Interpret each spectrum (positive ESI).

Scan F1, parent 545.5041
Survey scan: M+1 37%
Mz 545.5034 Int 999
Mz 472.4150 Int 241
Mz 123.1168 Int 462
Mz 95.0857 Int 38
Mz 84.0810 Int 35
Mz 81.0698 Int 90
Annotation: Ion C35H65N2O2+, likely [M+H]+ of C35H64N2O2; structure open. Estimated probability 0.74. Elutes at 4.0 min. CE 30.
Peak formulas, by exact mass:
m/z 545.5034 C35H65N2O2+ precursor
m/z 472.4150 C31H54NO2+ (loss of C4H11N)
m/z 123.1168 C9H15+
m/z 95.0857 C7H11+
m/z 84.0810 C5H10N+
m/z 81.0698 C6H9+
Possible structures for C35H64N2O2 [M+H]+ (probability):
CCCCCCCCCCCCCCCCCCCCC=CC1CC(=O)N(C2CC(C)(C)NC(C)(C)C2)C1=O (in silico): 0.20
none of these: 0.80

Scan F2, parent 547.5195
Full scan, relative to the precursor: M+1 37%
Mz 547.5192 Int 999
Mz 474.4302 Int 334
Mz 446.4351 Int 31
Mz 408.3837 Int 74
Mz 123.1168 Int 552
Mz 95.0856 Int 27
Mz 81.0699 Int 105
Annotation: Ion formula C35H67N2O2+; adduct and structure open. Estimated probability 0.93. Elutes at 4.3 min. CE 30.
Peak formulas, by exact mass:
m/z 547.5192 C35H67N2O2+ precursor
m/z 474.4302 C31H56NO2+ (loss of C4H11N)
m/z 446.4351 C30H56NO+
m/z 408.3837 C26H50NO2+
m/z 123.1168 C9H15+
m/z 95.0856 C7H11+
m/z 81.0699 C6H9+

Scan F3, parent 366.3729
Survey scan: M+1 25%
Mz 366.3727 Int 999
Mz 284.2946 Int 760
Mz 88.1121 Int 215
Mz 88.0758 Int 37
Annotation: Ion C24H48NO+, likely [M+H]+ of C24H47NO; structure open. Estimated probability 0.73. Elutes at 4.0 min. CE 30.
Peak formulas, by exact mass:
m/z 366.3727 C24H48NO+ precursor
m/z 284.2946 C18H38NO+ (loss of C6H10)
m/z 88.1121 C5H14N+
m/z 88.0758 C4H10NO+
Possible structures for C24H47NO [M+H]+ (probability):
N-cyclohexyloctadecanamide, CCCCCCCCCCCCCCCCCC(=O)NC1CCCCC1: 0.30
amylamine-C19:1, CCCCCCCCC=CCCCCCCCCC(=O)NCCCCC: 0.04
none of these: 0.66

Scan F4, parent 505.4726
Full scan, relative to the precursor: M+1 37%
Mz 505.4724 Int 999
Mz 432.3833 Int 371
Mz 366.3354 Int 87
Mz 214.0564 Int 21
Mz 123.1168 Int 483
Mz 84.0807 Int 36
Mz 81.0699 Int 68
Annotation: Best ion formula, uncertain: C32H61N2O2+. Estimated probability 0.82. Elutes at 3.3 min. CE 30.
Peak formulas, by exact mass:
m/z 505.4724 C32H61N2O2+ precursor
m/z 432.3833 C28H50NO2+ (loss of C4H11N)
m/z 123.1168 C9H15+
m/z 84.0807 C5H10N+
m/z 81.0699 C6H9+

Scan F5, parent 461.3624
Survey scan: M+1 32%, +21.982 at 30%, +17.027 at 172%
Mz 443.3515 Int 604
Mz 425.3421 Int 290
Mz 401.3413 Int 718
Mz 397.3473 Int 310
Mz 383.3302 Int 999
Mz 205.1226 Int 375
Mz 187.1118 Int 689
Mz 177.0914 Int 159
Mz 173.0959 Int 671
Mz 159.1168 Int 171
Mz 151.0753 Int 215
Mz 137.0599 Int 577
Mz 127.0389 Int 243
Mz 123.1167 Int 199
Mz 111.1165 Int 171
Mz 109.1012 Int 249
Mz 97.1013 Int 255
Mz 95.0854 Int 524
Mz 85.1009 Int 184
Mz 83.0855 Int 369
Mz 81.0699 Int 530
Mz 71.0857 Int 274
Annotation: Ion formula C29H49O4+; adduct and structure open. Estimated probability 0.97. Elutes at 3.7 min. CE 30.
Peak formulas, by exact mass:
m/z 443.3515 C29H47O3+ (loss of H2O)
m/z 425.3421 C29H45O2+ (loss of 2 H2O)
m/z 401.3413 C27H45O2+ (loss of C2H4O2)
m/z 397.3473 C28H45O+ (loss of CH2O2 + H2O)
m/z 383.3302 C27H43O+ (loss of C2H6O3)
m/z 205.1226 C13H17O2+
m/z 187.1118 C13H15O+
m/z 177.0914 C11H13O2+
m/z 173.0959 C12H13O+
m/z 159.1168 C12H15+
m/z 151.0753 C9H11O2+
m/z 137.0599 C8H9O2+
m/z 127.0389 C6H7O3+
m/z 123.1167 C9H15+
m/z 111.1165 C8H15+
m/z 109.1012 C8H13+
m/z 97.1013 C7H13+
m/z 95.0854 C7H11+
m/z 85.1009 C6H13+
m/z 83.0855 C6H11+
m/z 81.0699 C6H9+
m/z 71.0857 C5H11+

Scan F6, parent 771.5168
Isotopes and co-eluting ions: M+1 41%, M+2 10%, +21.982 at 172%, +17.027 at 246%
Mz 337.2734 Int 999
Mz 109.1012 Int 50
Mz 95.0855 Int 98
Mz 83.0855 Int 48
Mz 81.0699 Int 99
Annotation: Ion C42H76O10P+, likely [M+H]+ of C42H75O10P; structure open. Estimated probability 0.91. Elutes at 3.9 min. CE 30.
Peak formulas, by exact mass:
m/z 337.2734 C21H37O3+
m/z 109.1012 C8H13+
m/z 95.0855 C7H11+
m/z 83.0855 C6H11+
m/z 81.0699 C6H9+

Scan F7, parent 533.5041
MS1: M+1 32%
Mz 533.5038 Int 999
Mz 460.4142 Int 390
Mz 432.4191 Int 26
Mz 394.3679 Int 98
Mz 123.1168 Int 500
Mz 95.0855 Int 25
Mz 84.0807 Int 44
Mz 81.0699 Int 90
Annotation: Best ion formula, uncertain: C34H65N2O2+. Estimated probability 0.56. Elutes at 3.7 min. CE 30.
Peak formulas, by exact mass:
m/z 533.5038 C34H65N2O2+ precursor
m/z 460.4142 C30H54NO2+ (loss of C4H11N)
m/z 432.4191 C29H54NO+
m/z 394.3679 C25H48NO2+
m/z 123.1168 C9H15+
m/z 95.0855 C7H11+
m/z 84.0807 C5H10N+
m/z 81.0699 C6H9+

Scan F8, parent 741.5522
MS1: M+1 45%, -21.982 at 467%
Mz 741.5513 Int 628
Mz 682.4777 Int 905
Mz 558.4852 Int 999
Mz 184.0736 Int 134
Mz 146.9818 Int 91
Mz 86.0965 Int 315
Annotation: Ion C39H79N2NaO7P+, likely [M+Na]+ of C39H79N2O7P; structure open. Estimated probability 0.97. Elutes at 4.5 min. CE 30.
Peak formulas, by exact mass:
m/z 741.5513 C39H79N2NaO7P+ precursor
m/z 682.4777 C36H70NNaO7P+ (loss of C3H9N)
m/z 558.4852 C34H65NNaO3+
m/z 146.9818 C2H5NaO4P+
m/z 86.0965 C5H12N+

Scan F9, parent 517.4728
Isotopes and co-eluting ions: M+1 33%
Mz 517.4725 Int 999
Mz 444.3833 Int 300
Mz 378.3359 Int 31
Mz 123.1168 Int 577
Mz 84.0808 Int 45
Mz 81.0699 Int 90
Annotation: Ion C33H61N2O2+; neutral C33H60N2O2, RDBE 5; structure open. Elutes at 3.5 min. CE 30.
Peak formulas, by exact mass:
m/z 517.4725 C33H61N2O2+ precursor
m/z 444.3833 C29H50NO2+ (loss of C4H11N)
m/z 378.3359 C24H44NO2+
m/z 123.1168 C9H15+
m/z 84.0808 C5H10N+
m/z 81.0699 C6H9+

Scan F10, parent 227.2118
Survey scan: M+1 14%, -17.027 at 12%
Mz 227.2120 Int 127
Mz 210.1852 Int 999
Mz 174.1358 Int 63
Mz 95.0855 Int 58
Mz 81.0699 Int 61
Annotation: Ion C13H27N2O+, likely [M+H]+ of C13H26N2O; structure open. Estimated probability 0.74. Elutes at 2.8 min. CE 30.
Peak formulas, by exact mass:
m/z 227.2120 C13H27N2O+ precursor
m/z 210.1852 C13H24NO+ (loss of NH3)
m/z 95.0855 C7H11+
m/z 81.0699 C6H9+

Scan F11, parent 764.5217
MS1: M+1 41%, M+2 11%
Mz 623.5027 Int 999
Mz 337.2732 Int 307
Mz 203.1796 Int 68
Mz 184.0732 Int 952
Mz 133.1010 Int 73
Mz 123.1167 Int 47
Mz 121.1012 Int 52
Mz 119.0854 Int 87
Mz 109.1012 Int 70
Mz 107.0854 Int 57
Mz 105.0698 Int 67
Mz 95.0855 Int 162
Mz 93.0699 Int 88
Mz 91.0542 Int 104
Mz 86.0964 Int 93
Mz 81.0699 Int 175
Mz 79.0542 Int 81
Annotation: Ion formula C43H75NO8P+; adduct and structure open. Likely class: Glycerophospholipids. Estimated probability 1.00. Elutes at 4.6 min. CE 30.
Peak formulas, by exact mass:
m/z 623.5027 C41H67O4+
m/z 337.2732 C21H37O3+
m/z 203.1796 C15H23+
m/z 184.0732 C5H15NO4P+
m/z 133.1010 C10H13+
m/z 123.1167 C9H15+
m/z 121.1012 C9H13+
m/z 119.0854 C9H11+
m/z 109.1012 C8H13+
m/z 107.0854 C8H11+
m/z 105.0698 C8H9+
m/z 95.0855 C7H11+
m/z 93.0699 C7H9+
m/z 91.0542 C7H7+
m/z 86.0964 C5H12N+
m/z 81.0699 C6H9+
m/z 79.0542 C6H7+

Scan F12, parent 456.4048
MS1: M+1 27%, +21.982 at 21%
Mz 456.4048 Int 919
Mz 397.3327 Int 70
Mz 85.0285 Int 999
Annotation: acylcarnitine; CAR 20:0; C27H53NO4; [M+H]+. Elutes at 3.0 min. CE 30.
Peak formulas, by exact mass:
m/z 456.4048 C27H54NO4+ precursor
m/z 85.0285 C4H5O2+

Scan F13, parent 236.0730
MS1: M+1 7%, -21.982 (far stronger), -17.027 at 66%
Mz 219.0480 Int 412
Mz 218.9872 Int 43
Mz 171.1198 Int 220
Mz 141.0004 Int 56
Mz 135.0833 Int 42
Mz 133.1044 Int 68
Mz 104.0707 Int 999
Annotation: No confident match or formula. Elutes at 4.0 min. CE 30.

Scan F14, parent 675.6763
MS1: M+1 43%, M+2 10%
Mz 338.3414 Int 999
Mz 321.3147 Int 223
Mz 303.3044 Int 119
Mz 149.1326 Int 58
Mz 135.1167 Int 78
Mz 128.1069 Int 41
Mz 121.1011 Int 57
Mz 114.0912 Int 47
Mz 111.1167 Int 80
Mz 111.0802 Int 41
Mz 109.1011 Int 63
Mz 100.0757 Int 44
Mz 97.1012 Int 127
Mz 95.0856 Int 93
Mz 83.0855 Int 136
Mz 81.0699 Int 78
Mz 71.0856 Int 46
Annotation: Ion formula C44H87N2O2+; adduct and structure open. Likely class: Fatty Acyls. Estimated probability 0.99. Elutes at 3.6 min. CE 30.
Peak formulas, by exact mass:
m/z 338.3414 C22H44NO+
m/z 321.3147 C22H41O+
m/z 303.3044 C22H39+
m/z 149.1326 C11H17+
m/z 135.1167 C10H15+
m/z 128.1069 C7H14NO+
m/z 121.1011 C9H13+
m/z 114.0912 C6H12NO+
m/z 111.1167 C8H15+
m/z 111.0802 C7H11O+
m/z 109.1011 C8H13+
m/z 100.0757 C5H10NO+
m/z 97.1012 C7H13+
m/z 95.0856 C7H11+
m/z 83.0855 C6H11+
m/z 81.0699 C6H9+
m/z 71.0856 C5H11+

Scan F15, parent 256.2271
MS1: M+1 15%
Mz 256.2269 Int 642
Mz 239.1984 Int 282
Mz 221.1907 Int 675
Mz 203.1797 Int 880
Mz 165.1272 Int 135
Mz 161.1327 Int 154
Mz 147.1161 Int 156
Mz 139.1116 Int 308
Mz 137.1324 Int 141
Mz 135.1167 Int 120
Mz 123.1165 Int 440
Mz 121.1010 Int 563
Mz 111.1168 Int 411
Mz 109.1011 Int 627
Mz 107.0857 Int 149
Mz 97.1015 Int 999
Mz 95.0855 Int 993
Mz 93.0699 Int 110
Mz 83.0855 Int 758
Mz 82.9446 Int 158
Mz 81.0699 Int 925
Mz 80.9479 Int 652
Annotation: Ion formula C15H30NO2+; adduct and structure open. Estimated probability 0.99. Elutes at 2.9 min. CE 30.
Peak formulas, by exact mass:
m/z 256.2269 C15H30NO2+ precursor
m/z 221.1907 C15H25O+ (loss of H2O + NH3)
m/z 203.1797 C15H23+ (loss of 2 H2O + NH3)
m/z 161.1327 C12H17+ (loss of C3H13NO2)
m/z 139.1116 C9H15O+
m/z 137.1324 C10H17+
m/z 135.1167 C10H15+
m/z 123.1165 C9H15+
m/z 121.1010 C9H13+
m/z 111.1168 C8H15+
m/z 109.1011 C8H13+
m/z 107.0857 C8H11+
m/z 97.1015 C7H13+
m/z 95.0855 C7H11+
m/z 93.0699 C7H9+
m/z 83.0855 C6H11+
m/z 81.0699 C6H9+

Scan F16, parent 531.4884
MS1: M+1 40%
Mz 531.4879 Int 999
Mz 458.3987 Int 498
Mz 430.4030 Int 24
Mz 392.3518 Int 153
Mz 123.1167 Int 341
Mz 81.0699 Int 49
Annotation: Level 4: C34H62N2O2 | [M+H]+. Elutes at 3.7 min. CE 30.
Peak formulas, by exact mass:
m/z 531.4879 C34H63N2O2+ precursor
m/z 458.3987 C30H52NO2+ (loss of C4H11N)
m/z 430.4030 C29H52NO+
m/z 392.3518 C25H46NO2+
m/z 123.1167 C9H15+
m/z 81.0699 C6H9+

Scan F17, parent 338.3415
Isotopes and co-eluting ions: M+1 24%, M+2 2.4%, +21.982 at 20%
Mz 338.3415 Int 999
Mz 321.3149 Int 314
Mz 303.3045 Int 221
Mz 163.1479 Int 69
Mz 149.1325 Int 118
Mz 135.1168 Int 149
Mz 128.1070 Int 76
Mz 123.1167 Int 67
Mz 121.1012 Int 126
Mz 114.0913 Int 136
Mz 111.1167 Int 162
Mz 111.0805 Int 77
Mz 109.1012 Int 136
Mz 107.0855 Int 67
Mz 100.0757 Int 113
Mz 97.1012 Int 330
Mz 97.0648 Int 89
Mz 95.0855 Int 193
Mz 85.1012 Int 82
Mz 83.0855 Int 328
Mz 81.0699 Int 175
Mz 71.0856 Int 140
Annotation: Ion formula C22H44NO+; adduct and structure open. Likely class: Fatty Acyls. Possibly formed in the source. Estimated probability 1.00. Elutes at 3.6 min. CE 30.
Peak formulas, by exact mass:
m/z 338.3415 C22H44NO+ precursor
m/z 321.3149 C22H41O+ (loss of NH3)
m/z 303.3045 C22H39+ (loss of H2O + NH3)
m/z 163.1479 C12H19+
m/z 149.1325 C11H17+
m/z 135.1168 C10H15+
m/z 128.1070 C7H14NO+
m/z 123.1167 C9H15+
m/z 121.1012 C9H13+
m/z 114.0913 C6H12NO+
m/z 111.1167 C8H15+
m/z 111.0805 C7H11O+
m/z 109.1012 C8H13+
m/z 107.0855 C8H11+
m/z 100.0757 C5H10NO+
m/z 97.1012 C7H13+
m/z 97.0648 C6H9O+
m/z 95.0855 C7H11+
m/z 85.1012 C6H13+
m/z 83.0855 C6H11+
m/z 81.0699 C6H9+
m/z 71.0856 C5H11+

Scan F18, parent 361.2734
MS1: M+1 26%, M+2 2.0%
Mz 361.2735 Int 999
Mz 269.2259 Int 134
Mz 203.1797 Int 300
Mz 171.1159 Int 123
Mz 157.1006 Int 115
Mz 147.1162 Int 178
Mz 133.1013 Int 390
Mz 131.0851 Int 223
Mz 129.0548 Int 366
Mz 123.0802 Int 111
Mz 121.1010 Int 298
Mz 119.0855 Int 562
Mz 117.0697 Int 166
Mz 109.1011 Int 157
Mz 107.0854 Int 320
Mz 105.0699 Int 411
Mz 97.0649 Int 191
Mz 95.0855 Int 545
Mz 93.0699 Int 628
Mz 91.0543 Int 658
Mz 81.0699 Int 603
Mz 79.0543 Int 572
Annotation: Ion formula C23H37O3+; adduct and structure open. Estimated probability 1.00. Elutes at 3.8 min. CE 30.
Peak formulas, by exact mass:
m/z 361.2735 C23H37O3+ precursor
m/z 269.2259 C20H29+ (loss of C3H8O3)
m/z 203.1797 C15H23+
m/z 171.1159 C13H15+
m/z 157.1006 C12H13+
m/z 147.1162 C11H15+
m/z 133.1013 C10H13+
m/z 131.0851 C10H11+
m/z 129.0548 C6H9O3+
m/z 123.0802 C8H11O+
m/z 121.1010 C9H13+
m/z 119.0855 C9H11+
m/z 117.0697 C9H9+
m/z 109.1011 C8H13+
m/z 107.0854 C8H11+
m/z 105.0699 C8H9+
m/z 97.0649 C6H9O+
m/z 95.0855 C7H11+
m/z 93.0699 C7H9+
m/z 91.0543 C7H7+
m/z 81.0699 C6H9+
m/z 79.0543 C6H7+

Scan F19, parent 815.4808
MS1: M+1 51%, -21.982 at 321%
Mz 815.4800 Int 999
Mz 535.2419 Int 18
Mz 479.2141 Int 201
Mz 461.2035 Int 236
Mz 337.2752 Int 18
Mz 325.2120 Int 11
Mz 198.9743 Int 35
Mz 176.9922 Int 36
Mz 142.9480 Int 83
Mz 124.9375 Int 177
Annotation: Not annotated. Elutes at 3.9 min. CE 30.

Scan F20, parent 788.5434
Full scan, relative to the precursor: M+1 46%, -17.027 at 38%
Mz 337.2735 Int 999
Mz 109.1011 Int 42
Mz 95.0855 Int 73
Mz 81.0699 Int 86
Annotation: Ion formula C42H79NO10P+; adduct and structure open. Estimated probability 0.96. Elutes at 3.9 min. CE 30.
Peak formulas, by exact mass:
m/z 337.2735 C21H37O3+
m/z 109.1011 C8H13+
m/z 95.0855 C7H11+
m/z 81.0699 C6H9+

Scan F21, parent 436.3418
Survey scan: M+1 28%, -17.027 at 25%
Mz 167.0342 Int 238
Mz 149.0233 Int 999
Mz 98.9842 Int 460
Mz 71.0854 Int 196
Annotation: Ion C26H46NO4+, likely [M+NH4]+ of C26H42O4; structure open. Likely class: Benzene and substituted derivatives. Estimated probability 0.91. Elutes at 4.1 min. CE 30.
Peak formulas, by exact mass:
m/z 167.0342 C8H7O4+
m/z 149.0233 C8H5O3+
m/z 71.0854 C5H11+
Possible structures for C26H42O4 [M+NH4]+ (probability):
Dinonyl phthalate, CCCCCCCCCOC(=O)c1ccccc1C(=O)OCCCCCCCCC: 0.11
Octyl decyl phthalate, CCCCCCCCCCOC(=O)c1ccccc1C(=O)OCCCCCCCC: 0.05
1-O-heptyl 2-O-undecyl benzene-1,2-dicarboxylate, CCCCCCCCCCCOC(=O)c1ccccc1C(=O)OCCCCCCC: 0.04
bis(2-ethylheptyl) benzene-1,2-dicarboxylate, CCCCCC(CC)COC(=O)c1ccccc1C(=O)OCC(CC)CCCCC: 0.03
none of these: 0.77

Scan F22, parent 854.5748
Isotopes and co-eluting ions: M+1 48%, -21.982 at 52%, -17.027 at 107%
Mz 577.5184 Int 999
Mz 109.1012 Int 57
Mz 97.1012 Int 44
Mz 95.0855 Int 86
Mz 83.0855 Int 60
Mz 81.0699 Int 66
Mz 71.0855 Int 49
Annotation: phosphatidylinositol; PI 34:1; C43H81O13P; [M+NH4]+. Elutes at 4.7 min. CE 30.
Peak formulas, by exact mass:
m/z 577.5184 C37H69O4+
m/z 109.1012 C8H13+
m/z 97.1012 C7H13+
m/z 95.0855 C7H11+
m/z 83.0855 C6H11+
m/z 81.0699 C6H9+
m/z 71.0855 C5H11+

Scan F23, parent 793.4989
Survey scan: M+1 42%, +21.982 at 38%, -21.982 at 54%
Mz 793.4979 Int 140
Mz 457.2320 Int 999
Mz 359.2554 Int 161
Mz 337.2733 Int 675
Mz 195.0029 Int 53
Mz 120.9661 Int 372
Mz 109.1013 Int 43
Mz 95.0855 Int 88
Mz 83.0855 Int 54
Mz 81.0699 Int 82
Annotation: Ion formula C42H75NaO10P+; adduct and structure open. Likely class: Glycerophospholipids. This ion alone may not settle the call. Estimated probability 0.94. Elutes at 3.9 min. CE 30.
Peak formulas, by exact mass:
m/z 793.4979 C42H75NaO10P+ precursor
m/z 457.2320 C21H39NaO7P+
m/z 359.2554 C21H36NaO3+
m/z 337.2733 C21H37O3+
m/z 195.0029 C3H9NaO6P+
m/z 109.1013 C8H13+
m/z 95.0855 C7H11+
m/z 83.0855 C6H11+
m/z 81.0699 C6H9+

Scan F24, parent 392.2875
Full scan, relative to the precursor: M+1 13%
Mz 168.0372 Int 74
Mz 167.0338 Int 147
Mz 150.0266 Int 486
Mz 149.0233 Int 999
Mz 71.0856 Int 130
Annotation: No confident match or formula. Elutes at 3.1 min. CE 30.

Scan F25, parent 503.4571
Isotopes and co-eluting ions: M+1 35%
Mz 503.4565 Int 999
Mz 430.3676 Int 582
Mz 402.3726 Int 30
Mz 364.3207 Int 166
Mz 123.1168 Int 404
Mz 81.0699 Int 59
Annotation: Formula only (level 4): C32H58N2O2, [M+H]+. Elutes at 3.3 min. CE 30.
Peak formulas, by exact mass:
m/z 503.4565 C32H59N2O2+ precursor
m/z 430.3676 C28H48NO2+ (loss of C4H11N)
m/z 402.3726 C27H48NO+
m/z 364.3207 C23H42NO2+
m/z 123.1168 C9H15+
m/z 81.0699 C6H9+

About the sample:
Organism or sample type: Homo sapiens
Mass spectrometer: Thermo Q Exactive HF hybrid Orbitrap
Study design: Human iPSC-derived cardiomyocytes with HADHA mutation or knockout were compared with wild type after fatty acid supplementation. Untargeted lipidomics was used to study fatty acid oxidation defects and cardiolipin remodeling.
This injection: treatment: fatty acid supplementation; mass range: lowmz; genotype: wild type; time: 12 days; material: iPSC-derived cardiomyocytes; method: reversed phase C18, positive mode
Dataset: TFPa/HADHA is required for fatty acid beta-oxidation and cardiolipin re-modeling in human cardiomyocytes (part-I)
